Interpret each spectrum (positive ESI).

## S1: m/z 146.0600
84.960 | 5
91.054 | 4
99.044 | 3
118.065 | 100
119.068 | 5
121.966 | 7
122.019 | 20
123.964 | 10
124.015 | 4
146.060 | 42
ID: The ion is C9H8NO+. Class: Indoles and derivatives. Retention time: 177 s.
Peak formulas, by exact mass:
- 146.060: C9H8NO+ (precursor)
- 118.065: C8H8N+ (CO lost)
- 91.054: C7H7+ (C2HNO lost)

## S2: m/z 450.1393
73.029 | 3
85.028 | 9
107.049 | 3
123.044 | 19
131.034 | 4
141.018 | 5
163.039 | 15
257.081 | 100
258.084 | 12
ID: Likely formula C21H20O10 ([M+NH4]+, ion C21H24NO10+). Class: Isoflavonoids. Retention time: 178 s.
Structure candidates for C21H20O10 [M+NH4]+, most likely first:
- 18% O=C1c2ccc(O)cc2OCC1c1ccc(OC2OC(C(=O)O)C(O)C(O)C2O)cc1 (in silico)
- 11% Dihydrodaidzein 7-O-glucuronide, O=C1c2ccc(OC3OC(C(=O)O)C(O)C(O)C3O)cc2OCC1c1ccc(O)cc1
- 71% other
Peak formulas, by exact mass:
- 257.081: C15H13O4+
- 163.039: C9H7O3+
- 141.018: C6H5O4+
- 123.044: C7H7O2+
- 85.028: C4H5O2+

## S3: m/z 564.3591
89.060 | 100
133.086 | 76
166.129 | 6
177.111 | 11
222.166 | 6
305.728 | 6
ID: Best structure, with high confidence: dodecaethylene glycol, OCCOCCOCCOCCOCCOCCOCCOCCOCCOCCOCCOCCO (C24H50O13, [M+NH4]+). Class: Organooxygen compounds. Retention time: 179 s.
Structure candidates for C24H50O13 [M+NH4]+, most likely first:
- 95% dodecaethylene glycol, OCCOCCOCCOCCOCCOCCOCCOCCOCCOCCOCCOCCO
- 5% other
Peak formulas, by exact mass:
- 177.111: C8H17O4+ (piece *CCOCCOCCOCCO)
- 133.086: C6H13O3+ (piece *CCOCCOCCO)
- 89.060: C4H9O2+ (piece *CCOCCO)

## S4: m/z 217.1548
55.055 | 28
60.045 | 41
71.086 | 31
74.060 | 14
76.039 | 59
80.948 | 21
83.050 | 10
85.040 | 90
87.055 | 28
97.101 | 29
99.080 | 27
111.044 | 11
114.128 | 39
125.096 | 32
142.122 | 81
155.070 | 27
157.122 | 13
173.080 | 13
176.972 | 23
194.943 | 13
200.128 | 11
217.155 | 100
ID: The ion is C10H21N2O3+. Class: Carboxylic acids and derivatives. Retention time: 180 s.
Peak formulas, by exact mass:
- 217.155: C10H21N2O3+ (precursor)
- 200.128: C10H18NO3+ (NH3 lost)
- 157.122: C9H17O2+ (CH4N2O lost)
- 142.122: C8H16NO+ (C2H5NO2 lost)
- 125.096: C8H13O+ (C2H8N2O2 lost)
- 114.128: C7H16N+
- 111.044: C6H7O2+
- 99.080: C6H11O+
- 97.101: C7H13+
- 87.055: C3H7N2O+
- 85.040: C3H5N2O+
- 83.050: C5H7O+
- 76.039: C2H6NO2+
- 74.060: C3H8NO+
- 71.086: C5H11+
- 60.045: C2H6NO+
- 55.055: C4H7+

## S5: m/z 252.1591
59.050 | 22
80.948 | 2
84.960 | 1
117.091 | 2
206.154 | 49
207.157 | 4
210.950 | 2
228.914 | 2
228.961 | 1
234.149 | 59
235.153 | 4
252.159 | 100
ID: Likely formula C14H21NO3 ([M+H]+, ion C14H22NO3+). Retention time: 181 s.
Structure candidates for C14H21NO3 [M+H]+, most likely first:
- 10% CC(C)CC(NCCc1ccc(O)cc1)C(=O)O
- 6% 8-(5-hydroxy-6-methyl-2-pyridinyl)octanoic acid, Cc1nc(CCCCCCCC(=O)O)ccc1O
- 5% 2-[(2-hydroxy-2-phenylethyl)amino]-4-methylpentanoic acid, CC(C)CC(NCC(O)c1ccccc1)C(=O)O
- 79% other
Peak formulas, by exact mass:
- 252.159: C14H22NO3+ (precursor)
- 234.149: C14H20NO2+ (H2O lost)
- 206.154: C13H20NO+ (CH2O2 lost)
- 59.050: C3H7O+

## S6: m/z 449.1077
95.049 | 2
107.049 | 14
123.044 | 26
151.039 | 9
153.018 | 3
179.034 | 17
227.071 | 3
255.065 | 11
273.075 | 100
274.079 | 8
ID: The ion is C21H21O11+. Retention time: 182 s.
Peak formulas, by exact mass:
- 273.075: C15H13O5+
- 255.065: C15H11O4+
- 179.034: C9H7O4+
- 151.039: C8H7O3+
- 123.044: C7H7O2+
- 107.049: C7H7O+

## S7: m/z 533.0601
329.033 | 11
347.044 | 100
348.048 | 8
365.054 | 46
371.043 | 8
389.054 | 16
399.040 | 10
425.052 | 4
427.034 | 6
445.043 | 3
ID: Unassigned. Retention time: 182 s.

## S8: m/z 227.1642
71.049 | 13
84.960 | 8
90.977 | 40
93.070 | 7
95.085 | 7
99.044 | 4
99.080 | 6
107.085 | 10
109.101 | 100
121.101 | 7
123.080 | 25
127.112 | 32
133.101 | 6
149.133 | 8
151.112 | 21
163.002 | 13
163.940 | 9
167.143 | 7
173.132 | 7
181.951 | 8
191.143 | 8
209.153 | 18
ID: Likely formula C13H22O3 ([M+H]+, ion C13H23O3+). Retention time: 183 s.
Structure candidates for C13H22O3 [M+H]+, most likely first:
- 19% 6,6-dimethyl-2,5,10-undecanetrione, CC(=O)CCCC(C)(C)C(=O)CCC(C)=O
- 81% other
Peak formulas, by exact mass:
- 209.153: C13H21O2+ (H2O lost)
- 191.143: C13H19O+ (2 H2O lost)
- 173.132: C13H17+ (3 H2O lost)
- 167.143: C11H19O+ (C2H4O2 lost)
- 151.112: C10H15O+ (C3H8O2 lost)
- 149.133: C11H17+ (C2H6O3 lost)
- 133.101: C10H13+ (C3H10O3 lost)
- 127.112: C8H15O+
- 123.080: C8H11O+
- 121.101: C9H13+
- 109.101: C8H13+
- 107.085: C8H11+
- 99.080: C6H11O+
- 95.085: C7H11+
- 93.070: C7H9+
- 71.049: C4H7O+

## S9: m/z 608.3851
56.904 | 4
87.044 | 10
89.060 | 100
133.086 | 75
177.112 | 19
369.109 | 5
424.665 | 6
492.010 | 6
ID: Best structure, with high confidence: HO-PEG13-OH, OCCOCCOCCOCCOCCOCCOCCOCCOCCOCCOCCOCCOCCO (C26H54O14, [M+NH4]+). Class: Organooxygen compounds. Retention time: 184 s.
Structure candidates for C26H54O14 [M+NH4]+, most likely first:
- 96% HO-PEG13-OH, OCCOCCOCCOCCOCCOCCOCCOCCOCCOCCOCCOCCOCCO
- 4% other
Peak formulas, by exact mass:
- 177.112: C8H17O4+ (piece *CCOCCOCCOCCO)
- 133.086: C6H13O3+ (piece *CCOCCOCCO)
- 89.060: C4H9O2+ (piece *CCOCCO)
- 87.044: C4H7O2+

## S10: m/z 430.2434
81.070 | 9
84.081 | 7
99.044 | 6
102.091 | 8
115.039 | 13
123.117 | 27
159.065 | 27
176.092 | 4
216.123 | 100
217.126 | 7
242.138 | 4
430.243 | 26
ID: The ion is C21H36NO8+. Class: Carboxylic acids and derivatives. Retention time: 187 s.
Peak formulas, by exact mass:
- 430.243: C21H36NO8+ (precursor)
- 242.138: C12H20NO4+
- 216.123: C10H18NO4+
- 176.092: C7H14NO4+
- 159.065: C7H11O4+
- 123.117: C9H15+
- 115.039: C5H7O3+
- 102.091: C5H12NO+
- 99.044: C5H7O2+
- 84.081: C5H10N+
- 81.070: C6H9+

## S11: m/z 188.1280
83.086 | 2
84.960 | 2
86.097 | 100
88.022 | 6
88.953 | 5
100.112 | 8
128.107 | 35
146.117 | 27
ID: Likely formula C9H17NO3 ([M+H]+, ion C9H18NO3+). Class: Carboxylic acids and derivatives. Retention time: 189 s.
Peak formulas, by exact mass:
- 146.117: C7H16NO2+ (C2H2O lost)
- 128.107: C7H14NO+ (C2H4O2 lost)
- 100.112: C6H14N+ (C3H4O3 lost)
- 86.097: C5H12N+

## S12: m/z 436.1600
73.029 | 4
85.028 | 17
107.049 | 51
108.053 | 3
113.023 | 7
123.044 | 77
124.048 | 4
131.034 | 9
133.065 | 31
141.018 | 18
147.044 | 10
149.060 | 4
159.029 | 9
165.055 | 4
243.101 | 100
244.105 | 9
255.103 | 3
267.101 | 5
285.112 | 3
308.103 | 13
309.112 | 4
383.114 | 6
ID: Likely formula C21H22O9 ([M+NH4]+, ion C21H26NO9+). Class: Isoflavonoids. Retention time: 196 s.
Structure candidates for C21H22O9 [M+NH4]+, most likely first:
- 27% Equol 7-O-glucuronide, O=C(O)C1OC(Oc2ccc3c(c2)OCC(c2ccc(O)cc2)C3)C(O)C(O)C1O
- 9% Equol 4'-O-glucuronide, O=C(O)C1OC(Oc2ccc(C3COc4cc(O)ccc4C3)cc2)C(O)C(O)C1O
- 64% other
Peak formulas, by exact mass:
- 243.101: C15H15O3+
- 165.055: C9H9O3+
- 159.029: C6H7O5+
- 147.044: C9H7O2+
- 141.018: C6H5O4+
- 133.065: C9H9O+
- 131.034: C5H7O4+
- 123.044: C7H7O2+
- 113.023: C5H5O3+
- 107.049: C7H7O+
- 85.028: C4H5O2+

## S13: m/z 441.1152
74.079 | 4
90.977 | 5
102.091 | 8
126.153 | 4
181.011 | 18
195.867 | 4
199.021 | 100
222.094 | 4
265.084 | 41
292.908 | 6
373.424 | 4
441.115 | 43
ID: Likely formula C21H22O9 ([M+Na]+, ion C21H22NaO9+). Retention time: 198 s.
Structure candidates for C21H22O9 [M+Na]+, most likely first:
- 12% Equol 4'-O-glucuronide, O=C(O)C1OC(Oc2ccc(C3COc4cc(O)ccc4C3)cc2)C(O)C(O)C1O
- 10% Equol 7-O-glucuronide, O=C(O)C1OC(Oc2ccc3c(c2)OCC(c2ccc(O)cc2)C3)C(O)C(O)C1O
- 78% other
Peak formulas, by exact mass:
- 441.115: C21H22NaO9+ (precursor)
- 265.084: C15H14NaO3+
- 199.021: C6H8NaO6+
- 181.011: C6H6NaO5+

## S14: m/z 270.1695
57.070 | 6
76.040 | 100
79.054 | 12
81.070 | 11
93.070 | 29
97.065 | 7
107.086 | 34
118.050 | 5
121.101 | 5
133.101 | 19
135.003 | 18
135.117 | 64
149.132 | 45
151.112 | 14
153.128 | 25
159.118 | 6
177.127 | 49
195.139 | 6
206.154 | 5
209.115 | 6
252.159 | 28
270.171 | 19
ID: Likely formula C14H23NO4 ([M+H]+, ion C14H24NO4+). Class: Carboxylic acids and derivatives. Retention time: 200 s.
Structure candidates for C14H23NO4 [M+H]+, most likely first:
- 12% CCCCCC1C(=O)CCC1CC(=O)NCC(=O)O (in silico)
- 88% other
Peak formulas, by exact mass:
- 270.171: C14H24NO4+ (precursor)
- 252.159: C14H22NO3+ (H2O lost)
- 206.154: C13H20NO+ (CH2O2 + H2O lost)
- 195.139: C12H19O2+ (C2H5NO2 lost)
- 177.127: C12H17O+ (C2H7NO3 lost)
- 159.118: C12H15+
- 153.128: C10H17O+
- 151.112: C10H15O+
- 149.132: C11H17+
- 135.117: C10H15+
- 133.101: C10H13+
- 121.101: C9H13+
- 118.050: C4H8NO3+
- 107.086: C8H11+
- 97.065: C6H9O+
- 93.070: C7H9+
- 81.070: C6H9+
- 79.054: C6H7+
- 76.040: C2H6NO2+
- 57.070: C4H9+

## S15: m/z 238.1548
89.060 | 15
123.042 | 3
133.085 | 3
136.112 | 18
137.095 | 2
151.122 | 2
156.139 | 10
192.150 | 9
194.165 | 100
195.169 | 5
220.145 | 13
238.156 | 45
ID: Likely formula C12H19N3O2 ([M+H]+, ion C12H20N3O2+). Retention time: 203 s.
Peak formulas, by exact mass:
- 238.156: C12H20N3O2+ (precursor)
- 220.145: C12H18N3O+ (H2O lost)
- 194.165: C11H20N3+ (CO2 lost)
- 192.150: C11H18N3+ (CH2O2 lost)
- 156.139: C9H18NO+ (C3H2N2O lost)
- 136.112: C9H14N+

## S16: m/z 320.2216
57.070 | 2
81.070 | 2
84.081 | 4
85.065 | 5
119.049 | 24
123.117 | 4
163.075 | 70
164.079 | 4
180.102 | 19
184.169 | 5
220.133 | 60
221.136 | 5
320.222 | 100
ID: Likely formula C19H29NO3 ([M+H]+, ion C19H30NO3+). Class: Benzene and substituted derivatives. Retention time: 203 s.
Structure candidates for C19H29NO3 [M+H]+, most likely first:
- 15% Cc1ccc(C(=O)OCCN2C(C)(C)CC(O)CC2(C)C)cc1 (in silico)
- 85% other
Peak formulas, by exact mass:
- 320.222: C19H30NO3+ (precursor)
- 220.133: C13H18NO2+
- 184.169: C11H22NO+
- 180.102: C10H14NO2+
- 163.075: C10H11O2+
- 123.117: C9H15+
- 119.049: C8H7O+
- 85.065: C5H9O+
- 84.081: C5H10N+

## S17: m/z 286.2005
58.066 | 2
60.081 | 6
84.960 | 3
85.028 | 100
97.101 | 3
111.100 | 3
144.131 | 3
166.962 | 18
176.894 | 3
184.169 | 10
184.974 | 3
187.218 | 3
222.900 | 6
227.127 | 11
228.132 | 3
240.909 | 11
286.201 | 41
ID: [M+H]+ of CAR 8:1, C15H27NO4 (rule-based lipid annotation). The chain is known only by its carbons and double bonds. Retention time: 205 s.
Peak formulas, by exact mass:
- 286.201: C15H28NO4+ (precursor)
- 227.127: C12H19O4+ (C3H9N lost)
- 184.169: C11H22NO+
- 85.028: C4H5O2+
- 60.081: C3H10N+

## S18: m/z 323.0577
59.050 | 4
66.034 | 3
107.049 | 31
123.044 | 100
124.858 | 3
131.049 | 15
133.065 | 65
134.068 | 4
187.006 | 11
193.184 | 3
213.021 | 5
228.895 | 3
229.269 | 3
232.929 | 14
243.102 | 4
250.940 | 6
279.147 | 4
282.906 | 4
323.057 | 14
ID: Likely formula C15H14O6S ([M+H]+, ion C15H15O6S+). Retention time: 206 s.
Structure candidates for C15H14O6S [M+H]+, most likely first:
- 31% O=S(=O)(O)Oc1ccc(C2COc3cc(O)ccc3C2)cc1
- 69% other
Peak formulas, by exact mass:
- 323.057: C15H15O6S+ (precursor)
- 243.102: C15H15O3+ (SO3 lost)
- 213.021: C9H9O4S+
- 187.006: C7H7O4S+
- 133.065: C9H9O+
- 131.049: C9H7O+
- 123.044: C7H7O2+
- 107.049: C7H7O+
- 59.050: C3H7O+

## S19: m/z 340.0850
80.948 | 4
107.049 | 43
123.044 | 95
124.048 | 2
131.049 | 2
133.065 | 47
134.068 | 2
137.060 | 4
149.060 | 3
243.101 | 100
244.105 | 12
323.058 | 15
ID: Likely formula C15H14O6S ([M+NH4]+, ion C15H18NO6S+). Retention time: 206 s.
Structure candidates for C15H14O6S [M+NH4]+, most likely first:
- 24% O=S(=O)(O)Oc1ccc(C2COc3cc(O)ccc3C2)cc1
- 3% O=S(=O)(O)Oc1cccc(C2COc3cc(O)ccc3C2)c1 (in silico)
- 3% O=S(=O)(O)Oc1ccc2c(c1)OCC(c1ccc(O)cc1)C2 (in silico)
- 70% other
Peak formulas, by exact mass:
- 323.058: C15H15O6S+ (NH3 lost)
- 243.101: C15H15O3+ (H3NO3S lost)
- 137.060: C8H9O2+
- 133.065: C9H9O+
- 123.044: C7H7O2+
- 107.049: C7H7O+

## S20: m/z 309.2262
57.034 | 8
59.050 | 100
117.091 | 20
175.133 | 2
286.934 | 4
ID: Likely formula C15H32O6 ([M+H]+, ion C15H33O6+). Class: Organooxygen compounds. Retention time: 207 s.
Structure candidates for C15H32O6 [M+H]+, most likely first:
- 28% PPG (5), CC(O)COC(C)COC(C)COC(C)COC(C)CO
- 8% CC(O)COCC(C)OC(C)COCC(C)OC(C)CO
- 4% CC(O)COC(C)COCC(C)OCC(C)OCC(C)O
- 3% OCCCOCCCOCCCOCCCOCCCO
- 57% other
Peak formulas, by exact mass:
- 117.091: C6H13O2+
- 59.050: C3H7O+
- 57.034: C3H5O+

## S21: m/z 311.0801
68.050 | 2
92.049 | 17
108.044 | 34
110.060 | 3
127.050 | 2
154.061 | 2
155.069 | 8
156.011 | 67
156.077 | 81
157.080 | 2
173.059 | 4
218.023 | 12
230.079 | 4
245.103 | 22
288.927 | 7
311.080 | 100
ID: Sulfadimethoxine, C12H14N4O4S, [M+H]+, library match (level 2). SMILES COc1cc(NS(=O)(=O)c2ccc(N)cc2)nc(OC)n1. Compound class: Benzenoids / Benzene and substituted derivatives. Retention time: 214 s.
Peak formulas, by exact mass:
- 311.080: C12H15N4O4S+ (precursor)
- 245.103: C12H13N4O2+ (H2O2S lost)
- 218.023: C6H8N3O4S+ (piece *S(=O)(=O)Nc1cc(OC)nc(OC)n1)
- 156.077: C6H10N3O2+ (piece *Nc1cc(OC)nc(OC)n1)
- 156.011: C6H6NO2S+ (piece *S(=O)(=O)c1ccc(N)cc1)
- 154.061: C6H8N3O2+ (piece *Nc1cc(OC)nc(OC)n1)
- 127.050: C5H7N2O2+
- 110.060: C6H8NO+
- 108.044: C6H6NO+
- 92.049: C6H6N+ (piece *c1ccc(N)cc1)

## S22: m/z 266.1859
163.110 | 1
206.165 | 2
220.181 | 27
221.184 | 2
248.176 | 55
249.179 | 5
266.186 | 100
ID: Likely formula C14H23N3O2 ([M+H]+, ion C14H24N3O2+). Retention time: 217 s.
Peak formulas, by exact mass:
- 266.186: C14H24N3O2+ (precursor)
- 248.176: C14H22N3O+ (H2O lost)
- 220.181: C13H22N3+ (CH2O2 lost)

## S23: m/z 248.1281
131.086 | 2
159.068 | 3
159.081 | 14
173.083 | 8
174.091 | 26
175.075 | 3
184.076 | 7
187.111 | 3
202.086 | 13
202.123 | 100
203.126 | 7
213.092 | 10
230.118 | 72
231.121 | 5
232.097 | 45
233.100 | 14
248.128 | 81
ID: The ion is C14H18NO3+. Retention time: 217 s.
Peak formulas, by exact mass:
- 248.128: C14H18NO3+ (precursor)
- 232.097: C13H14NO3+ (CH4 lost)
- 230.118: C14H16NO2+ (H2O lost)
- 213.092: C14H13O2+ (H2O + NH3 lost)
- 202.123: C13H16NO+ (CH2O2 lost)
- 202.086: C12H12NO2+ (C2H6O lost)
- 184.076: C12H10NO+ (C2H8O2 lost)
- 174.091: C11H12NO+ (C3H6O2 lost)
- 159.081: C11H11O+ (C3H7NO2 lost)

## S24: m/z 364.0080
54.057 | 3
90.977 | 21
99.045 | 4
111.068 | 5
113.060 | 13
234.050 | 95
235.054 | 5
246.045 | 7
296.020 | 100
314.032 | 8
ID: No confident match or formula. Retention time: 224 s.

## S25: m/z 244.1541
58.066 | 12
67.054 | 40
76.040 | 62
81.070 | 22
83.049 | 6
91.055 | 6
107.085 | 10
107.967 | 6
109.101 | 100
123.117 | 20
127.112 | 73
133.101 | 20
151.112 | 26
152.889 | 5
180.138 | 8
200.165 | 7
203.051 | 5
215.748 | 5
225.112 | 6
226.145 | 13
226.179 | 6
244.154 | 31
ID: The ion is C12H22NO4+. Class: Carboxylic acids and derivatives. Retention time: 226 s.
Peak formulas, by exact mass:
- 244.154: C12H22NO4+ (precursor)
- 200.165: C11H22NO2+ (CO2 lost)
- 180.138: C11H18NO+ (CH2O2 + H2O lost)
- 151.112: C10H15O+ (C2H7NO3 lost)
- 133.101: C10H13+
- 127.112: C8H15O+
- 123.117: C9H15+
- 109.101: C8H13+
- 107.085: C8H11+
- 91.055: C7H7+
- 83.049: C5H7O+
- 81.070: C6H9+
- 76.040: C2H6NO2+
- 67.054: C5H7+
- 58.066: C3H8N+
